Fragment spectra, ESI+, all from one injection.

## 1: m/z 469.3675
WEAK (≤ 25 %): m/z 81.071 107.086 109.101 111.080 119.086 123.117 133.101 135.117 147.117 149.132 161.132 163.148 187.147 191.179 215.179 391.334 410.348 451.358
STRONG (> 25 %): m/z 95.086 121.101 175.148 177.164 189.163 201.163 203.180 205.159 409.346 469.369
Ion C31H49O3+, likely [M+H]+ of C31H48O3; structure open. Class: Prenol lipids. (p = 0.93). RT = 7.9 min.
Fragment ions: 81.071 C6H9+ | 95.086 C7H11+ | 107.086 C8H11+ | 109.101 C8H13+ | 111.080 C7H11O+ | 119.086 C9H11+ | 121.101 C9H13+ | 123.117 C9H15+ | 133.101 C10H13+ | 135.117 C10H15+ | 147.117 C11H15+ | 149.132 C11H17+ | 161.132 C12H17+ | 163.148 C12H19+ | 175.148 C13H19+ | 177.164 C13H21+ | 189.163 C14H21+ | 191.179 C14H23+ | 201.163 C15H21+ | 203.180 C15H23+ | 205.159 C14H21O+ | 215.179 C16H23+ | 409.346 C29H45O+ loss of C2H4O2 | 451.358 C31H47O2+ loss of H2O | 469.369 precursor
Ranked candidates for C31H48O3 [M+H]+: COC(=O)C12CCC(C)(C)CC1=C1CCC3C4(C)CCC(=O)C(C)(C)C4CCC3(C)C1(C)CC2 (30%) | Ursonic acid methyl ester, COC(=O)C12CCC(C)C(C)C1C1=CCC3C4(C)CCC(=O)C(C)(C)C4CCC3(C)C1(C)CC2 (15%) | methyl betulonate, C=C(C)C1CCC2(C(=O)OC)CCC3(C)C(CCC4C5(C)CCC(=O)C(C)(C)C5CCC43C)C12 (9%) | not listed (46%)

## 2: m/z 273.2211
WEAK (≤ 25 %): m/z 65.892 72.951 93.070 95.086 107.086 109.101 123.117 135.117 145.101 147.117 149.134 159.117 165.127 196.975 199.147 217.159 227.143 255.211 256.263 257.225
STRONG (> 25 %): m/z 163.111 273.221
The ion is C19H29O+. (p = 1.00). RT = 7.5 min.
Fragment ions: 93.070 C7H9+ | 95.086 C7H11+ | 107.086 C8H11+ | 109.101 C8H13+ | 123.117 C9H15+ | 135.117 C10H15+ | 145.101 C11H13+ | 147.117 C11H15+ | 149.134 C11H17+ | 159.117 C12H15+ | 163.111 C11H15O+ | 165.127 C11H17O+ | 217.159 C15H21O+ loss of C4H8 | 255.211 C19H27+ loss of H2O | 273.221 precursor

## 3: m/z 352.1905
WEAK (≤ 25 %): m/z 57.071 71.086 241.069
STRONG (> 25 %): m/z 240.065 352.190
The ion is C22H26NO3+. (p = 0.99). RT = 8.6 min.
Fragment ions: 57.071 C4H9+ | 71.086 C5H11+ | 240.065 C14H10NO3+ | 352.190 precursor

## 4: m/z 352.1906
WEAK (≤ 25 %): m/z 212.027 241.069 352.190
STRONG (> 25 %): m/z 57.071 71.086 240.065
The ion is C22H26NO3+. (p = 0.99). RT = 8.1 min.
Fragment ions: 57.071 C4H9+ | 71.086 C5H11+ | 240.065 C14H10NO3+ | 352.190 precursor

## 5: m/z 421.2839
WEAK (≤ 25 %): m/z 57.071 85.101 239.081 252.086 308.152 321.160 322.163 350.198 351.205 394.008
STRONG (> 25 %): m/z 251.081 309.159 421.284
Ion C27H37N2O2+, likely [M+H]+ of C27H36N2O2; structure open. Class: Anthracenes. (p = 0.99). RT = 9.3 min.
Fragment ions: 57.071 C4H9+ | 85.101 C6H13+ | 251.081 C15H11N2O2+ | 308.152 C19H20N2O2+• | 321.160 C20H21N2O2+ | 350.198 C22H26N2O2+• | 421.284 precursor
Ranked candidates for C27H36N2O2 [M+H]+: 1-(2-ethylhexylamino)-4-(pentylamino)anthracene-9,10-dione, CCCCCNc1ccc(NCC(CC)CCCC)c2c1C(=O)c1ccccc1C2=O (10%) | CCCCCCCCNc1ccc(NCCCCC)c2c1C(=O)c1ccccc1C2=O (in silico) (9%) | CCCCC(CC)CNc1ccc(NCCC(C)C)c2c1C(=O)c1ccccc1C2=O (9%) | not listed (72%)

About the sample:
MS platform: Q Exactive
Method: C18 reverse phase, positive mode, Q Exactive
Run type: blank
Project: ONR Primary - Stool and Plasma
Keywords: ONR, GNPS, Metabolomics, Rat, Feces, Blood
